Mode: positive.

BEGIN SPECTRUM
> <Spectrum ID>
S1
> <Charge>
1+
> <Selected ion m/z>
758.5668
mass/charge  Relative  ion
184.0720  1000  C9H12O4+•
185.0771  122
247.1618  98
259.1217  96
301.1310  89
301.1794  88  C19H25O3+
347.2218  91  C21H31O4+
448.2903  87
455.2281  154
481.3730  85
538.2726  116
575.5049  85
618.5599  86  C36H77NO4P+ (C6H4O4 lost)
677.4379  88
702.4042  90
712.9516  96
755.4277  86
756.4598  86
END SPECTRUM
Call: Level 3: PC 34:2 | C42H80NO8P | [M+H]+. RT 427 s.

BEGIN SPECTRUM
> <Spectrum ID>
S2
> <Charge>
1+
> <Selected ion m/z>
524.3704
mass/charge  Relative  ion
184.0732  1000  C5H15NO4P+
185.0746  103
205.1951  38
223.1359  42
241.0904  45
258.1227  58
277.2115  39
301.2146  49
302.1555  42
341.3061  143  C21H41O3+ (C5H14NO4P lost)
342.3055  61
426.9587  43
433.1364  40
449.2279  43
479.3313  64
491.3173  40
506.3640  164
522.3869  46
END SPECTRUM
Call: Composition C26H55NO7P+; not identified further. Class: Glycerophospholipids. RT 430 s.

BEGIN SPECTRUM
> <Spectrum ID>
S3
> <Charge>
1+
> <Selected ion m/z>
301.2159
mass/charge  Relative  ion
171.1142  46
173.1322  763  C13H17+ (C7H12O2 lost)
174.1371  129
181.1025  66
185.1328  1000  C14H17+ (C6H12O2 lost)
186.1362  161
195.1154  58
199.1494  417
200.1483  68
209.1317  39
211.1481  65  C16H19+ (C4H10O2 lost)
213.1637  283  C16H21+ (C4H8O2 lost)
223.1489  133  C17H19+ (C3H10O2 lost)
255.2110  296  C19H27+ (CH2O2 lost)
256.2123  38
265.1881  35
283.2083  47
287.1942  35
END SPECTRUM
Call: Likely formula C20H28O2 ([M+H]+, ion C20H29O2+). RT 434 s.
Possible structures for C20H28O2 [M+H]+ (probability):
- dehydroabietic acid, CC(C)c1ccc2c(c1)CCC1C(C)(C(=O)O)CCCC21C (0.12)
- CC(C)c1ccc2c(c1)CC(O)C1C(C)(C=O)CCCC21C (0.04)
- CC(C)c1ccc2c(c1)CCC1C2(C)CCC(O)C1(C)C=O (0.04)
- other (0.80)

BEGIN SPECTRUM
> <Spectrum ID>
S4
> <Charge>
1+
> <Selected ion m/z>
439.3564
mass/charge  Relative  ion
175.1501  76
189.1642  424  C14H21+
190.1693  84
191.1797  587  C14H23+
192.1779  68
201.1633  307  C15H21+
202.1682  79
203.1799  1000  C15H23+
204.1832  89
205.1951  320  C15H25+
215.1783  225  C16H23+
217.1974  97
229.1617  72
247.1683  70  C16H23O2+ (C14H24 lost)
249.1840  60  C16H25O2+ (C14H22 lost)
261.1849  77  C17H25O2+ (C13H22 lost)
393.3507  124  C29H45+ (CH2O2 lost)
439.3563  103  C30H47O2+ precursor
END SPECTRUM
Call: Composition C30H47O2+; not identified further. Class: Prenol lipids. RT 472 s.

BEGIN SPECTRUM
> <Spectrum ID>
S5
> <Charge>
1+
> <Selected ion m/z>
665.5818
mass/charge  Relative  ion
237.2230  99
271.2009  76  C14H27N2O3+
333.2875  362
334.2909  65
351.3009  1000  C21H39N2O2+
352.2864  648  C24H36N2+•
353.2845  86  C25H37O+
365.3146  139  C22H41N2O2+
366.3070  145
369.3112  888  C21H41N2O3+
370.3110  247
383.3255  226  C22H43N2O3+
387.3237  177
388.3266  75
411.3550  215
663.4130  155
663.4778  146
665.5795  409  C40H77N2O5+ precursor
END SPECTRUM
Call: Likely formula C40H76N2O5 ([M+H]+, ion C40H77N2O5+). Class: Carboxylic acids and derivatives. RT 501 s.
Possible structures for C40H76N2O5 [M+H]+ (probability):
- CCCCCCCCCCCCCC(CC(=O)NC(CCCN)C(=O)O)OC(=O)CCCCCCCCCC1CC1CCCCCC (0.21)
- CCCCCCCCCC=CCCCCCCCC(=O)OC(CCCCCCCC)CCCCCCC(=O)NC(CCCN)C(=O)O (0.18)
- other (0.61)

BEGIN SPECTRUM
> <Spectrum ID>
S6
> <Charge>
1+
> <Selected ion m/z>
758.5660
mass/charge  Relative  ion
184.0734  1000  C5H15NO4P+
185.0744  29
186.0773  27
215.1822  21
245.2296  26
261.2230  71
263.1617  21
275.2007  23
304.2579  49
317.2467  73  C21H33O2+
411.3645  106
429.3680  82
491.3727  24
597.4859  659
598.4910  324
599.4954  84
617.5499  28
755.5629  22
END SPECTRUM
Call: Level 3: PC 34:2 | C42H80NO8P | [M+H]+. Only the total of carbons and double bonds is known. RT 519 s.

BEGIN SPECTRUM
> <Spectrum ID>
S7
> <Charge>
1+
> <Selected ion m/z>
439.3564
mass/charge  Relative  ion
187.1118  111  C13H15O+
191.1803  137
199.1486  126  C15H19+
201.1263  142  C14H17O+
203.1778  186
215.1395  116
217.1938  104  C16H25+
233.1548  135
235.1692  110  C15H23O2+
243.2107  131  C18H27+ (C12H20O2 lost)
311.2729  132  C23H35+ (C7H12O2 lost)
325.2522  287  C23H33O+ (C7H14O lost)
339.2670  256  C24H35O+ (C6H12O lost)
340.2752  1000  C24H36O+•
341.2806  519
421.3417  113
437.3408  730
439.3572  228  C30H47O2+ precursor
END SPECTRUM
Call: Composition C30H47O2+; not identified further. RT 527 s.

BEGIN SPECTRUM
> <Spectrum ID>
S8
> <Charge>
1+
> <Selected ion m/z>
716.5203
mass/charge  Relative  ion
195.1046  91
234.1669  80
237.2189  138
243.1413  86
297.1411  87
339.1185  81  C13H24O8P+
339.2786  82
407.2624  119
423.3628  171
554.4929  84  C37H64NO2+ (C2H11O6P lost)
559.4692  106  C36H63O4+ (C3H12NO4P lost)
575.4993  1000
576.5075  351
577.5059  197
627.4349  84  C35H64O7P+ (C4H11NO lost)
655.4623  101
713.4658  114
714.5196  94
END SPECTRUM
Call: [M+H]+ of PE 34:2, C39H74NO8P (rule-based lipid annotation). Sum composition; the individual chains are not resolved. RT 530 s.

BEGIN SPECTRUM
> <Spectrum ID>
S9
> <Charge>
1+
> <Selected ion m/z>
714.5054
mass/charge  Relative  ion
239.2370  89  C16H31O+
261.2240  109
304.2625  85  C20H34NO+
313.2764  87
317.2493  192
334.1657  103  C18H24NO5+
352.1757  85
423.3641  121
424.3625  80
437.3456  86
482.3050  59
573.4847  1000  C37H65O4+ (C2H8NO4P lost)
574.4890  382
575.4982  624
576.5010  210
577.5084  79
654.4583  67
711.4568  62
END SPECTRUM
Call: phosphatidylethanolamine; PE 34:3; C39H72NO8P; [M+H]+. RT 542 s.

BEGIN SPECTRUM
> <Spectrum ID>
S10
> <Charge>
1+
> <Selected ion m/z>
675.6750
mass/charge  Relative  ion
191.1787  21
198.1854  34
205.1938  21
209.1896  28
212.2008  46  C13H26NO+
219.2105  20
226.2161  48  C14H28NO+
240.2325  52  C15H30NO+
254.2466  36
268.2629  38
282.2788  34
303.3046  240  C22H39+
304.3076  52
321.3157  388  C22H41O+
322.3186  62
338.3407  1000  C22H44NO+
339.3450  211
340.3476  28
END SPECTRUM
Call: Composition C44H87N2O2+; not identified further. Class: Fatty Acyls. RT 555 s.

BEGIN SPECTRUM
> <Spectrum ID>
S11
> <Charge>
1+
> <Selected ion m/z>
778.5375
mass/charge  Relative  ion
184.0739  1000  C5H15NO4P+
185.0791  80
197.1184  77
241.1892  63
276.2735  63
355.0717  101  C19H16O5P+
414.2710  58
423.3620  85  C30H47O+
424.3709  143
437.3364  232
455.3238  69
501.3285  62
598.5028  131
649.4236  59  C37H62O7P+ (C7H15NO lost)
742.5657  61
775.5116  159
776.5290  87
778.5389  133  C44H77NO8P+ precursor
END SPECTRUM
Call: Fragments are those of a phosphatidylcholine. Mass fits PC 36:6, C44H76NO8P, as [M+H]+. RT 562 s.

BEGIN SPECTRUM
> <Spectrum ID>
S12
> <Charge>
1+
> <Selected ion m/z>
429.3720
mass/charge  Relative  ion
175.1153  183
183.1173  211  C14H15+
199.1483  132  C15H19+
211.1470  243  C16H19+
217.1596  135
229.1616  245
231.1782  136
239.1763  134
253.1964  267
271.2106  140
273.2549  160
287.2733  127  C21H35+ (C8H14O2 lost)
369.3128  111
393.3521  562  C29H45+ (2 H2O lost)
411.3615  1000  C29H47O+ (H2O lost)
412.3644  357
427.3478  162
429.3716  701  C29H49O2+ precursor
END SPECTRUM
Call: Composition C29H49O2+; not identified further. RT 566 s.

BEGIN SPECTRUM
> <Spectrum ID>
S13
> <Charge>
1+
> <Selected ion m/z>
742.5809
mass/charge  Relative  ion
241.0736  85
259.2429  176  C19H31+
276.2687  1000  C19H34N+
277.2747  147
286.2760  318
290.2801  75
294.2809  139
352.3239  77
382.3304  107  C23H44NO3+
423.3631  101
424.3673  67
437.3402  122
438.3466  75
544.5085  228  C36H66NO2+ (C6H14O7 lost)
545.5123  123  C33H69O5+ (C9H11NO4 lost)
546.5292  103
562.5198  72  C36H68NO3+ (C6H12O6 lost)
563.5194  95  C40H67O+ (C2H13NO8 lost)
END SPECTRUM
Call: [M+H]+ of HexCer 36:2;O3, C42H79NO9. RT 597 s.

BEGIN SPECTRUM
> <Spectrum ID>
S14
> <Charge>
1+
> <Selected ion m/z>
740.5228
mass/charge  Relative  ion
189.1624  45
263.2383  123
276.2747  61
306.2757  43
337.2700  102
421.3464  210
422.3470  42
423.3606  160
424.3639  128
437.3423  100
439.3633  49
453.3416  44
599.5040  1000  C39H67O4+ (C2H8NO4P lost)
600.5056  651
601.5150  81
677.4760  44
678.4781  43
738.5298  47
END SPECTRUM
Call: phosphatidylethanolamine; PE 36:4; C41H74NO8P; [M+H]+. RT 612 s.

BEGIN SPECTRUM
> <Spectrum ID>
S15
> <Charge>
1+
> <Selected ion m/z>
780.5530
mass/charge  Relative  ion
184.0739  1000  C5H15NO4P+
185.0820  67
203.1447  52
209.1380  60  C9H21O5+
259.1414  43
283.2616  410  C18H35O2+
284.2695  92
305.1748  51  C18H25O4+
308.2419  44  C15H34NO5+
335.2594  44  C21H35O3+
355.0646  46
411.3565  54
422.3471  53
423.3660  93
437.3413  96  C30H45O2+
777.5547  69
778.5922  104
780.5486  147  C44H79NO8P+ precursor
END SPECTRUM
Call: Level 3: PC 36:5 | C44H78NO8P | [M+H]+. RT 621 s.

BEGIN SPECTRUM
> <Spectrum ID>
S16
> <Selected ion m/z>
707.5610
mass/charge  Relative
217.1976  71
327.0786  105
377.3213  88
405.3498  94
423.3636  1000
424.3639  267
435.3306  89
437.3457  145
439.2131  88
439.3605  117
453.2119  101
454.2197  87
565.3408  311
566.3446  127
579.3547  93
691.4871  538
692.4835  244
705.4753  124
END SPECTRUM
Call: Unknown. RT 629 s.

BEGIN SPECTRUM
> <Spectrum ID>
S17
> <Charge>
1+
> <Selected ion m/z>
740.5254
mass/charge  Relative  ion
241.2008  139
263.2352  178
306.2810  125
319.2536  127
377.2418  135
407.3217  177
421.3479  146
423.3676  150
437.3403  253  C23H50O5P+
453.3374  243  C26H48NO3P+•
469.3294  188  C23H50O7P+
489.3969  157
599.4999  1000  C39H67O4+ (C2H8NO4P lost)
600.5033  485
601.5136  187
720.5500  187
737.5491  190
738.5684  155
END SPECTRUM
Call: PE 36:4, C41H74NO8P, [M+H]+; phosphatidylethanolamine by its class-specific fragments. RT 642 s.

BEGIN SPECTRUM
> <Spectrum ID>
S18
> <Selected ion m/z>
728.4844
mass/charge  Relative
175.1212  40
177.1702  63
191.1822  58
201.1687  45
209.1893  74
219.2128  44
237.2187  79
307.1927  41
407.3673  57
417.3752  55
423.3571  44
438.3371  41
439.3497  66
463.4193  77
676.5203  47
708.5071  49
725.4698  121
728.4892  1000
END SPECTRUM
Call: Unassigned. RT 667 s.

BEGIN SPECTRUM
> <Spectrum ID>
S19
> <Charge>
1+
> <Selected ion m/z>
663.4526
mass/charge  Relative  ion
327.0837  10
383.1453  40
439.2027  209  C26H32O4P+
440.2056  48
495.2652  1000  C30H40O4P+ (C12H24 lost)
496.2678  305
497.2738  49
551.3279  644  C34H48O4P+ (C8H16 lost)
552.3304  229
553.3369  43
607.3907  179  C38H56O4P+ (C4H8 lost)
608.3917  61
609.3958  15
663.4553  21  C42H64O4P+ precursor
END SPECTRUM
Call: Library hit: Tris(2,4-di-tert-butylphenyl)phosphate; C42H63O4P; [M+H]+; CC(C)(C)c1ccc(OP(=O)(Oc2ccc(C(C)(C)C)cc2C(C)(C)C)Oc2ccc(C(C)(C)C)cc2C(C)(C)C)c(C(C)(C)C)c1. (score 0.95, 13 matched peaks). RT 681 s.

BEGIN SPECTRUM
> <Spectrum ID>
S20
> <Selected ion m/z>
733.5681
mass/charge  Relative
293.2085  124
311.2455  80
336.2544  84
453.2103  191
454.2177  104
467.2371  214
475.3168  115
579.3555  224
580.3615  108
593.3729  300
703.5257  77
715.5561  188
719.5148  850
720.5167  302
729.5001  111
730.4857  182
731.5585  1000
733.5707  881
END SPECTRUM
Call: Unknown. RT 701 s.

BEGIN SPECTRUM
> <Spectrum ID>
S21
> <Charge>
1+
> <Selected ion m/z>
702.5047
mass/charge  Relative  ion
177.1663  48
263.2384  83
291.1386  50  C20H19O2+
306.2800  97  C20H36NO+
307.2729  95
319.2626  69  C21H35O2+
332.2088  44
337.2710  47
360.0376  54
476.3024  50
507.4083  46
554.3707  45
561.4874  1000  C36H65O4+ (C2H8NO4P lost)
562.4900  414
563.5041  252  C36H67O4+ (C2H6NO4P lost)
589.5210  91
699.5316  49
700.5894  50
END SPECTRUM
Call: phosphatidylethanolamine; PE 33:2; C38H72NO8P; [M+H]+. RT 726 s.

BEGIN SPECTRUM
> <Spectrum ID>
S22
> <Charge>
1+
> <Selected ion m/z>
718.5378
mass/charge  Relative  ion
239.2361  50  C16H31O+
265.2547  89
293.2110  72  C18H29O3+
294.2104  57
295.2253  182  C18H31O3+
296.2265  82
308.2874  31
313.2695  41
445.3473  92
446.3449  57
461.1999  86
467.2348  34
574.4871  38
577.5201  1000  C37H69O4+ (C2H8NO4P lost)
578.5193  413
579.5228  80
715.5577  305
716.5686  162
END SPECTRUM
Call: [M+H]+ of PE 34:1, C39H76NO8P (rule-based lipid annotation). RT 728 s.

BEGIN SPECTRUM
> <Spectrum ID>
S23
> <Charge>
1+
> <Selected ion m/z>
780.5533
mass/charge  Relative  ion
184.0736  1000  C5H15NO4P+
185.0750  149
256.9625  76
279.2290  51
358.3060  54
382.7596  50
410.0269  57
450.3477  50
474.1584  47
502.3352  109
527.2648  48
549.4876  55  C35H65O4+
575.5027  58  C37H67O4+
737.5136  52  C42H74O8P+ (C2H5N lost)
737.7291  60
748.8373  53
778.5377  50
780.5562  115  C44H79NO8P+ precursor
END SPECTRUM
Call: PC 36:5, C44H78NO8P, [M+H]+; phosphatidylcholine by its class-specific fragments. RT 731 s.

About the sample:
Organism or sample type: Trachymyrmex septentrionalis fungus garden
Mass spectrometer: maXis
Extract: dichloromethane/methanol
Method: C18 reversed phase, ESI, maXis Q-TOF
Material: fungus garden
Data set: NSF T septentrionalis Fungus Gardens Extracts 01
